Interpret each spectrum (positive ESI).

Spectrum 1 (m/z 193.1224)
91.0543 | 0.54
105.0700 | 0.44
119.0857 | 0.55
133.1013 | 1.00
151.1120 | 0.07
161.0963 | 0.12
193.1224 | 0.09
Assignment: Fragment formulas: 161.0963 C11H13O+, 119.0857 C9H11+, 105.0700 C8H9+, 91.0543 C7H7+. Ion formula C12H17O2+; adduct and structure open. (p = 1.00). RT 9.3 min.

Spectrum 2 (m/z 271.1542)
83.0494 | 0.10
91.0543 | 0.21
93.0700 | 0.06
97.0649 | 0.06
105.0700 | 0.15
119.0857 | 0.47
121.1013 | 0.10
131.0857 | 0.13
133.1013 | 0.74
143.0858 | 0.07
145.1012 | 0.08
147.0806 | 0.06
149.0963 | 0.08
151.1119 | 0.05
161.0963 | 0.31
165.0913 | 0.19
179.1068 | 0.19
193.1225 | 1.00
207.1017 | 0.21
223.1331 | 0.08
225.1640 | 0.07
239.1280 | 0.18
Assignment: Fragments: 193.1225 C12H17O2+, 119.0857 C9H11+. Ion formula C14H23O5+; adduct and structure open. (p = 1.00). RT 9.3 min.

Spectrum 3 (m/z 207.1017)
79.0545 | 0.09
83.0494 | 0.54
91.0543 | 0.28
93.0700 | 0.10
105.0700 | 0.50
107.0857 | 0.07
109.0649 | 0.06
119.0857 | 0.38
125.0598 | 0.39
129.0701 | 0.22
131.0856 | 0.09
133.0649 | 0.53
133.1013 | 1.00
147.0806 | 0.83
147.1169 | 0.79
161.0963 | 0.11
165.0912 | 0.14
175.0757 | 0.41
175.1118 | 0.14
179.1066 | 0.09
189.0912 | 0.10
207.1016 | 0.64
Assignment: Main product ions: 147.0806 C10H11O+, 83.0494 C5H7O+. Ion formula C12H15O3+; adduct and structure open. (p = 1.00) Possibly an in-source product of scan 2. RT 9.3 min.

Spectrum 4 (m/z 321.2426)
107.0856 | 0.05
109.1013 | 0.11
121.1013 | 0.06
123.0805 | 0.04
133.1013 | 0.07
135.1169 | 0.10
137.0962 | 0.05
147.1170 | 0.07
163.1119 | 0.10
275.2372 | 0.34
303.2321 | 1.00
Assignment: C20H33O3+; most likely C20H32O3 as [M+H]+. No structure assigned. (p = 0.90). RT 9.3 min.
Chance of each structure for C20H32O3 [M+H]+: 12,15-Epoxy-13,14-dimethyloctadeca-12,14,16-trienoic acid, CC=Cc1oc(CCCCCCCCCCC(=O)O)c(C)c1C 0.44; 6-Oxocativic acid, CC1=CC(=O)C2C(C)(C)CCCC2(C)C1CCC(C)CC(=O)O 0.06; something else 0.50

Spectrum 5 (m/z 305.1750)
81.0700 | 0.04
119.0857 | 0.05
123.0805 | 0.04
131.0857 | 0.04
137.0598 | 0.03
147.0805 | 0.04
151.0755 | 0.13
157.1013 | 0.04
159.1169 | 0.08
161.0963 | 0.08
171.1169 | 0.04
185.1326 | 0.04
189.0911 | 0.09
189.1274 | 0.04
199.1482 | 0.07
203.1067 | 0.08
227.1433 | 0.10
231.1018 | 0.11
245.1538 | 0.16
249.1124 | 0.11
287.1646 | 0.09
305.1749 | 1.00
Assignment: Fragment formulas: 245.1538 C16H21O2+, 151.0755 C9H11O2+. Ion formula C18H25O4+; adduct and structure open. (p = 0.99). RT 9.3 min.

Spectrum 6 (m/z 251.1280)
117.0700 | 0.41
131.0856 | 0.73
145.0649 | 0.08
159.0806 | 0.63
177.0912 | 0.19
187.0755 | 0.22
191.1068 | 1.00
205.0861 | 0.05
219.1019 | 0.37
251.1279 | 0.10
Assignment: Fragment formulas: 219.1019 C13H15O3+, 191.1068 C12H15O2+, 187.0755 C12H11O2+, 159.0806 C11H11O+, 131.0856 C10H11+, 117.0700 C9H9+. Ion formula C14H19O4+; adduct and structure open. (p = 1.00). RT 9.3 min.

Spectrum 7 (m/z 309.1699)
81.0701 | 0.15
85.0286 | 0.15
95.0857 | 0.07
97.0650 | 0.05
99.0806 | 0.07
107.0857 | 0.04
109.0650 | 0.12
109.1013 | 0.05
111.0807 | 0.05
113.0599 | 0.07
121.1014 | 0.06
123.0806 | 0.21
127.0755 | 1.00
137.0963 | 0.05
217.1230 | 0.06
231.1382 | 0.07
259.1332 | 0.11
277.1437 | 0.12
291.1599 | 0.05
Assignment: Fragments: 277.1437 C16H21O4+, 259.1332 C16H19O3+, 127.0755 C7H11O2+, 109.0650 C7H9O+, 85.0286 C4H5O2+, 81.0701 C6H9+. Tentative composition C17H25O5+. (p = 0.88). RT 9.4 min.

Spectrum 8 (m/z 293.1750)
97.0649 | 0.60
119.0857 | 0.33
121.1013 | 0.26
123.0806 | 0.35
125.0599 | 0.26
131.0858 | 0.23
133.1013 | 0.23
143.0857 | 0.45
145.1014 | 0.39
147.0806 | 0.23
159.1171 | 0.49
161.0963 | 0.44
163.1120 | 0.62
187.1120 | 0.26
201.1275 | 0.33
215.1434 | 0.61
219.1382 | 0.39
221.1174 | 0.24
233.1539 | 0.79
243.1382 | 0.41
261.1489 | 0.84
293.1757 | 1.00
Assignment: Fragments: 261.1489 C16H21O3+, 233.1539 C15H21O2+, 215.1434 C15H19O+, 163.1120 C11H15O+, 159.1171 C12H15+, 97.0649 C6H9O+. Ion formula C17H25O4+; adduct and structure open. (p = 1.00). RT 9.4 min.

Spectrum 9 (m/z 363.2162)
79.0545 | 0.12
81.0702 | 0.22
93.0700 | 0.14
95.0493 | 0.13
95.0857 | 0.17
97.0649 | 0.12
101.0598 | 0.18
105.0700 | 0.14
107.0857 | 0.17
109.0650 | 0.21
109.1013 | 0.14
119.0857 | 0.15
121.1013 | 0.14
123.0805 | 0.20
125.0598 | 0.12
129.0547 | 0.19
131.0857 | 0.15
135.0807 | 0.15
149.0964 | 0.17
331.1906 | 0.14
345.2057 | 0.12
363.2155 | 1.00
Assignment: Peaks explained: 129.0547 C6H9O3+, 109.0650 C7H9O+, 81.0702 C6H9+. Tentative composition C21H31O5+. (p = 0.85). RT 9.4 min.

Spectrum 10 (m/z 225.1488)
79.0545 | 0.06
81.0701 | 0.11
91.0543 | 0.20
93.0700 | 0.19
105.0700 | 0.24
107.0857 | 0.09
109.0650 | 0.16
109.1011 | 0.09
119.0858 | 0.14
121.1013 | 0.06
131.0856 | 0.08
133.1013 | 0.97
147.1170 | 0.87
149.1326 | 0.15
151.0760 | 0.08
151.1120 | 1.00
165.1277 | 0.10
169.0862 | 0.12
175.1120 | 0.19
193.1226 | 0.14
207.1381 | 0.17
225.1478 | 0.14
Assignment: Peaks explained: 175.1120 C12H15O+, 151.1120 C10H15O+, 147.1170 C11H15+, 105.0700 C8H9+, 93.0700 C7H9+, 91.0543 C7H7+. C13H21O3+; most likely C13H20O3 as [M+H]+. No structure assigned. (p = 0.96). RT 9.4 min.
Chance of each structure for C13H20O3 [M+H]+: Methyl jasmonate, CCC=CCC1C(=O)CCC1CC(=O)OC 0.22; something else 0.78

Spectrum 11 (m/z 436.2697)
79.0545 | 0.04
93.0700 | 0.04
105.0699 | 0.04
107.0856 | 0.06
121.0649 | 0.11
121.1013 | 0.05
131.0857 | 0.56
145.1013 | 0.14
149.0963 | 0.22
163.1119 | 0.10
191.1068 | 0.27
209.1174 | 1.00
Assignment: Peaks explained: 209.1174 C12H17O3+, 191.1068 C12H15O2+, 149.0963 C10H13O+, 131.0857 C10H11+. Ion formula C24H38NO6+; adduct and structure open. (p = 0.99). RT 9.4 min.

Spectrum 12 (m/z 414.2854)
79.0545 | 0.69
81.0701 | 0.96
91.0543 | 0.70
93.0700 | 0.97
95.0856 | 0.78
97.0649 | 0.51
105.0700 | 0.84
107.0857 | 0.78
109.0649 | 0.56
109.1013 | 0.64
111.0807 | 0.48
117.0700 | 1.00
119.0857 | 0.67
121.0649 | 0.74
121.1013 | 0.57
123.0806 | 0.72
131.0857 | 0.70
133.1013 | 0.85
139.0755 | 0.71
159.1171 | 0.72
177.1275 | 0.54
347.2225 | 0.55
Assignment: Fragment formulas: 117.0700 C9H9+, 93.0700 C7H9+. Ion formula C22H40NO6+; adduct and structure open. (p = 1.00). RT 9.4 min.

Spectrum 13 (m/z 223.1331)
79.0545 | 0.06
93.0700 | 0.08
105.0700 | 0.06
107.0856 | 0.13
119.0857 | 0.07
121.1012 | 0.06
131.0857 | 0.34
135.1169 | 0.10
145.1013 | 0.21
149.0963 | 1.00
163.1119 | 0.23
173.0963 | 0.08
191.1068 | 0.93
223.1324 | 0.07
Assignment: Fragments: 191.1068 C12H15O2+, 149.0963 C10H13O+, 131.0857 C10H11+. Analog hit: Methyl jasmonate | CCC=CCC1C(=O)CCC1CC(=O)OC | [M+H]+ | delta -2.0157 | -H2. Likely C13H18O3, observed as [M+H]+. Suggests two fewer hydrogens (one more ring or double bond). The formula is firmer than the structure. RT 9.4 min.

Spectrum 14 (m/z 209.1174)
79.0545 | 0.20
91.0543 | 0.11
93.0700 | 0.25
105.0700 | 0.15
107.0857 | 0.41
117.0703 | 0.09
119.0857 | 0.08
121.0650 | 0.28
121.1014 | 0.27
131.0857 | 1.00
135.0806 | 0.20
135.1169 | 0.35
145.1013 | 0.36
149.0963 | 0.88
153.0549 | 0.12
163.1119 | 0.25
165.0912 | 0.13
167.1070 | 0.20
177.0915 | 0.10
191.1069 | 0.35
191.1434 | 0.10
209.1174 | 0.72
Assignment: Ion formula C12H17O3+; adduct and structure open. (p = 1.00) May be an in-source fragment of scan 11. RT 9.4 min.

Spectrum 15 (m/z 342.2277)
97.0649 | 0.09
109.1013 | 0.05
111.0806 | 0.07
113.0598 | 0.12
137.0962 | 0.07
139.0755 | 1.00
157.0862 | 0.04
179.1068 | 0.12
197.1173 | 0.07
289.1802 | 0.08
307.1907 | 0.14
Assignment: Peaks explained: 307.1907 C18H27O4+, 179.1068 C11H15O2+, 139.0755 C8H11O2+, 113.0598 C6H9O2+. Ion formula C18H32NO5+; adduct and structure open. (p = 1.00). RT 9.5 min.

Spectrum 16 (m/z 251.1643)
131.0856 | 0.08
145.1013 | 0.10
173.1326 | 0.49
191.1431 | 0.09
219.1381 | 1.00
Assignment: Ion formula C15H23O3+; adduct and structure open. (p = 1.00). RT 9.5 min.

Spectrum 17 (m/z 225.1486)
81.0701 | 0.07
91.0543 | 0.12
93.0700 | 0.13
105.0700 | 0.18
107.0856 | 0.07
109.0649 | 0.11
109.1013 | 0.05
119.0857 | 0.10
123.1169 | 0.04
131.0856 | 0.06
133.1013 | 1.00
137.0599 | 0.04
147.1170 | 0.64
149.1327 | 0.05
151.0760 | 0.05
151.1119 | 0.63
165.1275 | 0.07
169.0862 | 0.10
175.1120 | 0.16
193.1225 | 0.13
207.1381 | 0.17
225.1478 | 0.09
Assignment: Assigned ions: 207.1381 C13H19O2+, 193.1225 C12H17O2+, 175.1120 C12H15O+, 151.1119 C10H15O+, 147.1170 C11H15+, 105.0700 C8H9+. C13H21O3+; most likely C13H20O3 as [M+H]+. No structure assigned. (p = 0.96). RT 9.5 min.
Chance of each structure for C13H20O3 [M+H]+: Methyl jasmonate, CCC=CCC1C(=O)CCC1CC(=O)OC 0.22; something else 0.78

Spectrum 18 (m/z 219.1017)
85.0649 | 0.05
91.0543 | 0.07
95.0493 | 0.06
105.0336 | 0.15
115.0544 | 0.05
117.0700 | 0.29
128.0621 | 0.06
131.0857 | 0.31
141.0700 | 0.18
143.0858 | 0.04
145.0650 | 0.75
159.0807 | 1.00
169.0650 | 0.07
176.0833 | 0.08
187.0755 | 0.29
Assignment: Fragments: 159.0807 C11H11O+, 145.0650 C10H9O+. Ion formula C13H15O3+; adduct and structure open. (p = 1.00). RT 9.5 min.

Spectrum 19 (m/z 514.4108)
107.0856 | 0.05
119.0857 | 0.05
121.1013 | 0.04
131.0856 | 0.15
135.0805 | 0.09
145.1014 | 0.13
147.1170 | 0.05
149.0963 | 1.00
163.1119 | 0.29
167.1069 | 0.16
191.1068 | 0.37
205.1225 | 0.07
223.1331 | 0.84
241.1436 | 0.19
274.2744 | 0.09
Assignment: Fragments: 241.1436 C13H21O4+, 223.1331 C13H19O3+, 191.1068 C12H15O2+, 167.1069 C10H15O2+, 163.1119 C11H15O+, 149.0963 C10H13O+. Ion formula C29H56NO6+; adduct and structure open. (p = 0.98). RT 9.6 min.

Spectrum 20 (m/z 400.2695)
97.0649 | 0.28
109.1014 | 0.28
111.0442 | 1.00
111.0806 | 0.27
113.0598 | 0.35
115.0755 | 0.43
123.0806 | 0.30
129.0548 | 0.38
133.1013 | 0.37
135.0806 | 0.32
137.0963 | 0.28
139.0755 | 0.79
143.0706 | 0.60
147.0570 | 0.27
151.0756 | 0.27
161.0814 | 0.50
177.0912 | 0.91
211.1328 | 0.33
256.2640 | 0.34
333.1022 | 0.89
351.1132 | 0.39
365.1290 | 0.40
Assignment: Fragments: 177.0912 C11H13O2+, 143.0706 C7H11O3+, 139.0755 C8H11O2+, 111.0442 C6H7O2+. Ion formula C21H38NO6+; adduct and structure open. (p = 0.95). RT 9.6 min.

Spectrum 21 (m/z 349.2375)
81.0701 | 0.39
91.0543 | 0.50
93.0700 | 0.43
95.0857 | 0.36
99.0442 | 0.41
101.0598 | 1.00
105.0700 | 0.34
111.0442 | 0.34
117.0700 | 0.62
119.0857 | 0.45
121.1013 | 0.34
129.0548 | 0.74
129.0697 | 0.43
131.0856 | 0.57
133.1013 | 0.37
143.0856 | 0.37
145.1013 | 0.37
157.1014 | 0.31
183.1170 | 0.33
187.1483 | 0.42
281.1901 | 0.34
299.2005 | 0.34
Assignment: Ion formula C21H33O4+; adduct and structure open. (p = 1.00). RT 9.6 min.

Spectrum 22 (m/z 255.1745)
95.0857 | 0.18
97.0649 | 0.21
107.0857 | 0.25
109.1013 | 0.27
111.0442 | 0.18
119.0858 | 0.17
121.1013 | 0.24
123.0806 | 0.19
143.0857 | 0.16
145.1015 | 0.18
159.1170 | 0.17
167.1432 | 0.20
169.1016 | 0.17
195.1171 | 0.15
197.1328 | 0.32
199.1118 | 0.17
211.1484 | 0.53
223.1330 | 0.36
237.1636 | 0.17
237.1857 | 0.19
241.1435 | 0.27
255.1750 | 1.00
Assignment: Peaks explained: 211.1484 C16H19+, 197.1328 C15H17+, 167.1432 C11H19O+, 109.1013 C8H13+, 107.0857 C8H11+, 97.0649 C6H9O+. Ion formula C18H23O+; adduct and structure open. (p = 1.00). RT 9.6 min.

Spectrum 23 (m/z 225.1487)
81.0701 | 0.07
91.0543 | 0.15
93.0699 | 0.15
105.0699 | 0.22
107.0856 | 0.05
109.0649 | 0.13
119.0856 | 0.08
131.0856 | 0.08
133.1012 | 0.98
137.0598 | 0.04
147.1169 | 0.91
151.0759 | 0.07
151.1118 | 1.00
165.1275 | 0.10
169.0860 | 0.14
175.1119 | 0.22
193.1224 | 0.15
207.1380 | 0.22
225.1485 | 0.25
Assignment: C13H21O3+; most likely C13H20O3 as [M+H]+. No structure assigned. (p = 0.96). RT 9.6 min.
Chance of each structure for C13H20O3 [M+H]+: Methyl jasmonate, CCC=CCC1C(=O)CCC1CC(=O)OC 0.22; something else 0.78

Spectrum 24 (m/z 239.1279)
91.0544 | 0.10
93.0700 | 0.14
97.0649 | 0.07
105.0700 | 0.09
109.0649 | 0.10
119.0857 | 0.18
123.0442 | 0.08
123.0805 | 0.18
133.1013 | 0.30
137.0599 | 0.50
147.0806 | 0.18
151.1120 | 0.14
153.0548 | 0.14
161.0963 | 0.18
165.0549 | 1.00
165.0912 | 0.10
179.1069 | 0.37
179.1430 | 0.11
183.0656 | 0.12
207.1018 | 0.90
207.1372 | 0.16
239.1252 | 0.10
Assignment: Fragment formulas: 207.1018 C12H15O3+, 165.0549 C9H9O3+. Ion formula C13H19O4+; adduct and structure open. (p = 1.00). RT 9.6 min.

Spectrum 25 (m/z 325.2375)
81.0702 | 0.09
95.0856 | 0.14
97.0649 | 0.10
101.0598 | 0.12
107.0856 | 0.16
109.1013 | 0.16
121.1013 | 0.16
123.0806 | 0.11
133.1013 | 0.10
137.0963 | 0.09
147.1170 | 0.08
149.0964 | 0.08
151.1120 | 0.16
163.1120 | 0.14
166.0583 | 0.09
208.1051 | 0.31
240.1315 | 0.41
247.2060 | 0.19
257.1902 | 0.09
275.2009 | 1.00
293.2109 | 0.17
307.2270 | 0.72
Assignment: Assigned ions: 307.2270 C19H31O3+, 275.2009 C18H27O2+. C19H33O4+; most likely C19H32O4 as [M+H]+. No structure assigned. (p = 0.92). RT 9.6 min.

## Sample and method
Organism: Pseudo-nitzschia cuspidata
Mass spectrometer: Q Exactive
Run details: method: Q Exactive; treatment: jasmonic acid
Dataset: 220420 PcuspJA EnvMetabOrbi
Keywords: Ocean
